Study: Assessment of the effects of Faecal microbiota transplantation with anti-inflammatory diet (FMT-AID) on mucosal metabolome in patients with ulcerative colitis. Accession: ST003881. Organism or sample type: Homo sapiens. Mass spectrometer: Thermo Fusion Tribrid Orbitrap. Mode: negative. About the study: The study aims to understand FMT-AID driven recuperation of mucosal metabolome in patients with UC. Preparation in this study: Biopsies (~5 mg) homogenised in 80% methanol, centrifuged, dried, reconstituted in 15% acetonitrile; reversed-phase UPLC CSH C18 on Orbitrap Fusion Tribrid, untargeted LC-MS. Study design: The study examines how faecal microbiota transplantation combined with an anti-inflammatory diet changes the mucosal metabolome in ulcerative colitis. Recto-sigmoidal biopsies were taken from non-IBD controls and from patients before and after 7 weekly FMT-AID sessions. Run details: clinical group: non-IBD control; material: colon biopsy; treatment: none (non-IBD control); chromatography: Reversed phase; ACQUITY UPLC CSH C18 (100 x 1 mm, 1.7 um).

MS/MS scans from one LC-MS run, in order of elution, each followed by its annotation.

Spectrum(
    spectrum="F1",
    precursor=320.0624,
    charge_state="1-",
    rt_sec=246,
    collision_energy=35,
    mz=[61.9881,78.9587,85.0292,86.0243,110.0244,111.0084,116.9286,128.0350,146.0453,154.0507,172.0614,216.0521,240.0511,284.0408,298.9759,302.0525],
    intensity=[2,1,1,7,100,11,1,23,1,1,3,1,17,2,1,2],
    ann=["","","","C3H4NO2-","C5H4NO2-","C5H3O3-","","C5H6NO3- (C6H8O7 lost)","","","","","C10H10NO6- (CH4O4 lost)","","",""]
)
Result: Ion C11H14NO10-, likely [M-H]- of C11H15NO10; structure open. Class: Carboxylic acids and derivatives.
Candidates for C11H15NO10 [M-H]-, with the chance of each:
47% O=C(O)CCC(NC(=O)CC(O)(CC(=O)O)C(=O)O)C(=O)O
30% O=C(O)CCC(NC(=O)C(O)(CC(=O)O)CC(=O)O)C(=O)O
23% other

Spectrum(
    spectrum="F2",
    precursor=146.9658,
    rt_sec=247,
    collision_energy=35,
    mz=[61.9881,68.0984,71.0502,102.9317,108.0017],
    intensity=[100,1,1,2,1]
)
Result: No annotation.

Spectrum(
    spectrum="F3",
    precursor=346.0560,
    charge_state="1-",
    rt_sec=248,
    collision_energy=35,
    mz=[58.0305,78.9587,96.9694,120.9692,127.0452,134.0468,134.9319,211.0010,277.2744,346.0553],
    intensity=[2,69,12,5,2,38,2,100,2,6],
    ann=["","O3P- metaphosphate","H2O4P- dihydrogen phosphate","C2H2O4P-","","C5H4N5- deprotonated adenine","","C5H8O7P- (C5H5N5 lost)","","precursor"]
)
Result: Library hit: 3'-AMP; C10H14N5O7P; [M-H]-; Nc1ncnc2c1ncn2C1OC(CO)C(OP(=O)(O)O)C1O. Compound class: Nucleosides, nucleotides, and analogues > Ribonucleoside 3'-phosphates.

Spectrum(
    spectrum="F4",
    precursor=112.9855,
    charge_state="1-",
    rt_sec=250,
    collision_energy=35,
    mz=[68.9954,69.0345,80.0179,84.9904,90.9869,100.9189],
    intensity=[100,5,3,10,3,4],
    ann=["CF3- (CO2 lost)","","","CF3O- (CO lost)","",""]
)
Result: Composition C2F3O2-; not identified further. Class: Carboxylic acids and derivatives.

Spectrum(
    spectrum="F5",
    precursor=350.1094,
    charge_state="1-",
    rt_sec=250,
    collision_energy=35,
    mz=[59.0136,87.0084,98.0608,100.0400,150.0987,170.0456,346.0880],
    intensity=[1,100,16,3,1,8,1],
    ann=["","C3H3O3-","C5H8NO-","","","C7H8NO4- (C6H12O6 lost)",""]
)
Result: Ion C13H20NO10-, likely [M-H]- of C13H21NO10; structure open. Class: Organooxygen compounds.
Candidates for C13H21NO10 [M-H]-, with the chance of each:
47% N-Acetyl-9-O-acetylneuraminic acid, CC(=O)NC1C(O)CC(O)(C(=O)O)OC1C(O)C(O)COC(C)=O
10% 7-O-Acetyl-N-acetylneuraminic acid, CC(=O)NC1C(O)CC(O)(C(=O)O)OC1C(OC(C)=O)C(O)CO
5% CC(=O)NC(C(O)CC(=O)C(=O)O)C(O)C(O)C(O)COC(C)=O
4% CC(=O)NC1C(O)CC(O)(C(=O)O)OC1C(O)C(CO)OC(C)=O
3% CC(=O)NC1C(OC(C)=O)CC(O)(C(=O)O)OC1C(O)C(O)CO
31% other

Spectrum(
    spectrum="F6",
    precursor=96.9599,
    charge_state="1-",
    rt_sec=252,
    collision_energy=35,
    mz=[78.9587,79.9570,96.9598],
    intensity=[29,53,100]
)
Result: Composition HO4S-; not identified further. Possibly formed in the source.

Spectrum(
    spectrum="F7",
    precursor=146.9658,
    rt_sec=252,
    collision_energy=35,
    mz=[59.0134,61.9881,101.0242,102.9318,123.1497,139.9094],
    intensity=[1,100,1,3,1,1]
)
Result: No annotation.

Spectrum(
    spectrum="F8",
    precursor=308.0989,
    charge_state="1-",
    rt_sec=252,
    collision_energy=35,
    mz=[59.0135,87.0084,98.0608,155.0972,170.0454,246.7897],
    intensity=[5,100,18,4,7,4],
    ann=["C2H3O2-","C3H3O3-","C5H8NO-","","C7H8NO4- (C4H10O5 lost)",""]
)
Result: Composition C11H18NO9-; not identified further. Class: Organooxygen compounds.

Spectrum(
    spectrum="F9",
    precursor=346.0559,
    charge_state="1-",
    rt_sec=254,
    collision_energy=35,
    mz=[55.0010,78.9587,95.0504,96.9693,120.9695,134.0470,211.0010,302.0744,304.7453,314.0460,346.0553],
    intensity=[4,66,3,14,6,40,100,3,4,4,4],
    ann=["","O3P- metaphosphate","","H2O4P- dihydrogen phosphate","C2H2O4P-","C5H4N5- deprotonated adenine","C5H8O7P- (C5H5N5 lost)","","","","precursor"]
)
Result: Neutral formula C10H14N5O7P ([M-H]-); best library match 3'-AMP, SMILES Nc1ncnc2c1ncn2C1OC(CO)C(OP(=O)(O)O)C1O.

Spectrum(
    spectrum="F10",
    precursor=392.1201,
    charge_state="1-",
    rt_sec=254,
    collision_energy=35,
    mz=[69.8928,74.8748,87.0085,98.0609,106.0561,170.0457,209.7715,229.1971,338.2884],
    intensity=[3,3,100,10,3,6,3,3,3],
    ann=["","","C3H3O3-","C5H8NO-","","C7H8NO4-","","",""]
)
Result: Ion C15H22NO11-, likely [M-H]- of C15H23NO11; structure open. Class: Organooxygen compounds.
Candidates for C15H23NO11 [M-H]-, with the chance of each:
18% CC(=O)NC1C(O)CC(O)(C(=O)O)OC1C(O)C(COC(C)=O)OC(C)=O
12% CC(=O)NC1C(O)CC(O)(C(=O)O)OC1C(OC(C)=O)C(O)COC(C)=O
3% CC(=O)NC(C(O)CC(=O)C(=O)O)C(O)C(OC(C)=O)C(O)COC(C)=O
67% other

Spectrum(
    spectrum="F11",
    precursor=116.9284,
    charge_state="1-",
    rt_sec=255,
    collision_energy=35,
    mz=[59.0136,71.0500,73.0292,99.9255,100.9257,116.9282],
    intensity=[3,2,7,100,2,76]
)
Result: No annotation.

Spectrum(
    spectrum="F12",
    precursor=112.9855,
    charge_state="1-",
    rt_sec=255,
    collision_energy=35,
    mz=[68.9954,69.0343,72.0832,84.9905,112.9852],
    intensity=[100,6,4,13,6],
    ann=["CF3- (CO2 lost)","","","CF3O- (CO lost)","precursor"]
)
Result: Composition C2F3O2-; not identified further. Class: Carboxylic acids and derivatives.

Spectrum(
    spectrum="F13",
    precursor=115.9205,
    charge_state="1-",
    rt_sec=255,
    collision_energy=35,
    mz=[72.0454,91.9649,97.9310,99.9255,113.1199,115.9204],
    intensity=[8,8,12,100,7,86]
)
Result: Not annotated.

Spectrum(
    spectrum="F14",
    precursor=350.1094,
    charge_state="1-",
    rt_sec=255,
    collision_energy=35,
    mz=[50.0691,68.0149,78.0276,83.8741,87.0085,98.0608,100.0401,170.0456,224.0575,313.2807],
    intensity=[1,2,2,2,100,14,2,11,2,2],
    ann=["","","","","C3H3O3-","C5H8NO-","","C7H8NO4- (C6H12O6 lost)","",""]
)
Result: Ion C13H20NO10-, likely [M-H]- of C13H21NO10; structure open. Class: Organooxygen compounds.
Candidates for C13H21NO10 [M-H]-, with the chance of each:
47% N-Acetyl-9-O-acetylneuraminic acid, CC(=O)NC1C(O)CC(O)(C(=O)O)OC1C(O)C(O)COC(C)=O
10% 7-O-Acetyl-N-acetylneuraminic acid, CC(=O)NC1C(O)CC(O)(C(=O)O)OC1C(OC(C)=O)C(O)CO
5% CC(=O)NC(C(O)CC(=O)C(=O)O)C(O)C(O)C(O)COC(C)=O
4% CC(=O)NC1C(O)CC(O)(C(=O)O)OC1C(O)C(CO)OC(C)=O
3% CC(=O)NC1C(OC(C)=O)CC(O)(C(=O)O)OC1C(O)C(O)CO
31% other

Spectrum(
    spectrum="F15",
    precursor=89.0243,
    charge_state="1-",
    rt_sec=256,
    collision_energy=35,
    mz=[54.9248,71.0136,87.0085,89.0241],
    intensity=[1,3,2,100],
    ann=["","C3H3O2- (H2O lost)","","precursor"]
)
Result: Ion C3H5O3-, likely [M-H]- of C3H6O3; structure open.
Candidates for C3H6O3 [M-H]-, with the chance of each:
8% Lactic acid, CC(O)C(=O)O
8% Dihydroxyacetone, O=C(CO)CO
84% other

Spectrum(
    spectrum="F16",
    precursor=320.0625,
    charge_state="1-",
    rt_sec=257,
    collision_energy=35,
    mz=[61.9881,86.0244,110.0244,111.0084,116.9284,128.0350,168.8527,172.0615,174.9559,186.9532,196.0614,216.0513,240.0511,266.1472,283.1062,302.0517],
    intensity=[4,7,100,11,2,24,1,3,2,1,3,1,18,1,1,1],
    ann=["","C3H4NO2-","C5H4NO2-","C5H3O3-","","C5H6NO3- (C6H8O7 lost)","","","","","","","C10H10NO6- (CH4O4 lost)","","",""]
)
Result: Ion C11H14NO10-, likely [M-H]- of C11H15NO10; structure open. Class: Carboxylic acids and derivatives.
Candidates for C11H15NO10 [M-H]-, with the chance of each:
47% O=C(O)CCC(NC(=O)CC(O)(CC(=O)O)C(=O)O)C(=O)O
30% O=C(O)CCC(NC(=O)C(O)(CC(=O)O)CC(=O)O)C(=O)O
23% other

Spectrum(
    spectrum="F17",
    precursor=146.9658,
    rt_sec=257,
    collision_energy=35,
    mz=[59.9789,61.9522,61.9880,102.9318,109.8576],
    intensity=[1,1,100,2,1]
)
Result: No annotation.

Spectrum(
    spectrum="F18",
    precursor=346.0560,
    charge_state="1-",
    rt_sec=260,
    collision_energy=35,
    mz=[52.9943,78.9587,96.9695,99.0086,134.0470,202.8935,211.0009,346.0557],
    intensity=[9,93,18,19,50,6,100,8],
    ann=["","O3P-","H2O4P-","C4H3O3-","C5H4N5-","","C5H8O7P- (C5H5N5 lost)","precursor"]
)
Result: Composition C10H13N5O7P-; not identified further. Class: Purine nucleotides.

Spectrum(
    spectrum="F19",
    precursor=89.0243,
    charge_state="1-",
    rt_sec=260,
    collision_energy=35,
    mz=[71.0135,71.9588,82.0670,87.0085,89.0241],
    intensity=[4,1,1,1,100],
    ann=["C3H3O2- (H2O lost)","","","","precursor"]
)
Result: Ion C3H5O3-, likely [M-H]- of C3H6O3; structure open.
Candidates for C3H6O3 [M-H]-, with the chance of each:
30% Lactic acid, CC(O)C(=O)O
17% Dihydroxyacetone, O=C(CO)CO
53% other

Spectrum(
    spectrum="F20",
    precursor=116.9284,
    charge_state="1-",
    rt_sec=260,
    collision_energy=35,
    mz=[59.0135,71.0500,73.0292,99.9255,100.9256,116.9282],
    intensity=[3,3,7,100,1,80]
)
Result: No confident match or formula.

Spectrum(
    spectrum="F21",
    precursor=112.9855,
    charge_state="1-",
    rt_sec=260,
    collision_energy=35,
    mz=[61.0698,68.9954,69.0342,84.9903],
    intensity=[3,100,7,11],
    ann=["","CF3- (CO2 lost)","","CF3O- (CO lost)"]
)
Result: Composition C2F3O2-; not identified further. Class: Carboxylic acids and derivatives.

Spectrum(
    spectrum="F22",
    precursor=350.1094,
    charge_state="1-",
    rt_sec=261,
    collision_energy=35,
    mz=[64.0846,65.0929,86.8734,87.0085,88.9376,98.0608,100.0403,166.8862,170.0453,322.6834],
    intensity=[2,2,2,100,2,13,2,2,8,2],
    ann=["","","","C3H3O3-","","C5H8NO-","","","C7H8NO4- (C6H12O6 lost)",""]
)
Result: Ion C13H20NO10-, likely [M-H]- of C13H21NO10; structure open. Class: Organooxygen compounds.
Candidates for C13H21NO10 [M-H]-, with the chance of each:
47% N-Acetyl-9-O-acetylneuraminic acid, CC(=O)NC1C(O)CC(O)(C(=O)O)OC1C(O)C(O)COC(C)=O
10% 7-O-Acetyl-N-acetylneuraminic acid, CC(=O)NC1C(O)CC(O)(C(=O)O)OC1C(OC(C)=O)C(O)CO
5% CC(=O)NC(C(O)CC(=O)C(=O)O)C(O)C(O)C(O)COC(C)=O
4% CC(=O)NC1C(O)CC(O)(C(=O)O)OC1C(O)C(CO)OC(C)=O
3% CC(=O)NC1C(OC(C)=O)CC(O)(C(=O)O)OC1C(O)C(O)CO
31% other

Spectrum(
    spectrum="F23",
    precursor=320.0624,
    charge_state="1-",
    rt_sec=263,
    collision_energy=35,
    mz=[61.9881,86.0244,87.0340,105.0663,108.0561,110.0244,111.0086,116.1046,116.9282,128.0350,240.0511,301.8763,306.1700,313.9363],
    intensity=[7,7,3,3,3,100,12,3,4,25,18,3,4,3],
    ann=["","C3H4NO2-","","","","C5H4NO2-","C5H3O3-","","","C5H6NO3- (C6H8O7 lost)","C10H10NO6- (CH4O4 lost)","","",""]
)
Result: Ion C11H14NO10-, likely [M-H]- of C11H15NO10; structure open. Class: Carboxylic acids and derivatives.
Candidates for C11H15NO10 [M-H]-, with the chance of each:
47% O=C(O)CCC(NC(=O)CC(O)(CC(=O)O)C(=O)O)C(=O)O
30% O=C(O)CCC(NC(=O)C(O)(CC(=O)O)CC(=O)O)C(=O)O
23% other

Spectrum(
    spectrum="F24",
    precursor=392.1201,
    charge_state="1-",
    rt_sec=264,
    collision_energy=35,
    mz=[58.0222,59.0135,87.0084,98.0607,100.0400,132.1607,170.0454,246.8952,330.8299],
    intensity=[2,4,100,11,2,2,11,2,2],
    ann=["","","C3H3O3-","C5H8NO-","","","C7H8NO4-","",""]
)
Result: Ion C15H22NO11-, likely [M-H]- of C15H23NO11; structure open. Class: Organooxygen compounds.
Candidates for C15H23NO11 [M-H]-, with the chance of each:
18% CC(=O)NC1C(O)CC(O)(C(=O)O)OC1C(O)C(COC(C)=O)OC(C)=O
12% CC(=O)NC1C(O)CC(O)(C(=O)O)OC1C(OC(C)=O)C(O)COC(C)=O
3% CC(=O)NC(C(O)CC(=O)C(=O)O)C(O)C(OC(C)=O)C(O)COC(C)=O
67% other

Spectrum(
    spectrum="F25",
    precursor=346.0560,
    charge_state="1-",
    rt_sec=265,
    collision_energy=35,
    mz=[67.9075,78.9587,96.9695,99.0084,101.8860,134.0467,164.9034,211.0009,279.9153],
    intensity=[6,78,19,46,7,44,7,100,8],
    ann=["","O3P-","H2O4P-","C4H3O3-","","C5H4N5-","","C5H8O7P- (C5H5N5 lost)",""]
)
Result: Composition C10H13N5O7P-; not identified further. Class: Purine nucleotides.

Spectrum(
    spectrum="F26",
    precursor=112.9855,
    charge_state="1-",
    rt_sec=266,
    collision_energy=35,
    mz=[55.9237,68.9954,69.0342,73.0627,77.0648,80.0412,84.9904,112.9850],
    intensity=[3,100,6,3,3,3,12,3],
    ann=["","CF3- (CO2 lost)","","","","","CF3O- (CO lost)","precursor"]
)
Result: Composition C2F3O2-; not identified further. Class: Carboxylic acids and derivatives.

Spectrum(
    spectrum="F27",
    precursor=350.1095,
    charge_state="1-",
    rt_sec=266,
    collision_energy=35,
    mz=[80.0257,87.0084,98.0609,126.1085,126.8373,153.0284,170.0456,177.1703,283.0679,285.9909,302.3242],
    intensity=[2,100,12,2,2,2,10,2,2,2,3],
    ann=["","C3H3O3-","C5H8NO-","","","","C7H8NO4- (C6H12O6 lost)","","","",""]
)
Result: Ion C13H20NO10-, likely [M-H]- of C13H21NO10; structure open. Class: Organooxygen compounds.
Candidates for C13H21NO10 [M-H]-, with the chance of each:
47% N-Acetyl-9-O-acetylneuraminic acid, CC(=O)NC1C(O)CC(O)(C(=O)O)OC1C(O)C(O)COC(C)=O
10% 7-O-Acetyl-N-acetylneuraminic acid, CC(=O)NC1C(O)CC(O)(C(=O)O)OC1C(OC(C)=O)C(O)CO
5% CC(=O)NC(C(O)CC(=O)C(=O)O)C(O)C(O)C(O)COC(C)=O
4% CC(=O)NC1C(O)CC(O)(C(=O)O)OC1C(O)C(CO)OC(C)=O
3% CC(=O)NC1C(OC(C)=O)CC(O)(C(=O)O)OC1C(O)C(O)CO
31% other

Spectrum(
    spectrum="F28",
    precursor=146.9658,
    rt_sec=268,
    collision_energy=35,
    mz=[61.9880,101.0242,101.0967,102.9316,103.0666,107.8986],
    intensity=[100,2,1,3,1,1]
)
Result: Unknown.

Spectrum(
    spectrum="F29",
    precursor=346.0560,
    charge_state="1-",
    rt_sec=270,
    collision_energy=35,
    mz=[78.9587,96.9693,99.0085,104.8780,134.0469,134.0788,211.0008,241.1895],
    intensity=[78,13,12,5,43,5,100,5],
    ann=["O3P-","H2O4P-","C4H3O3-","","C5H4N5-","","C5H8O7P- (C5H5N5 lost)",""]
)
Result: Composition C10H13N5O7P-; not identified further. Class: Purine nucleotides.
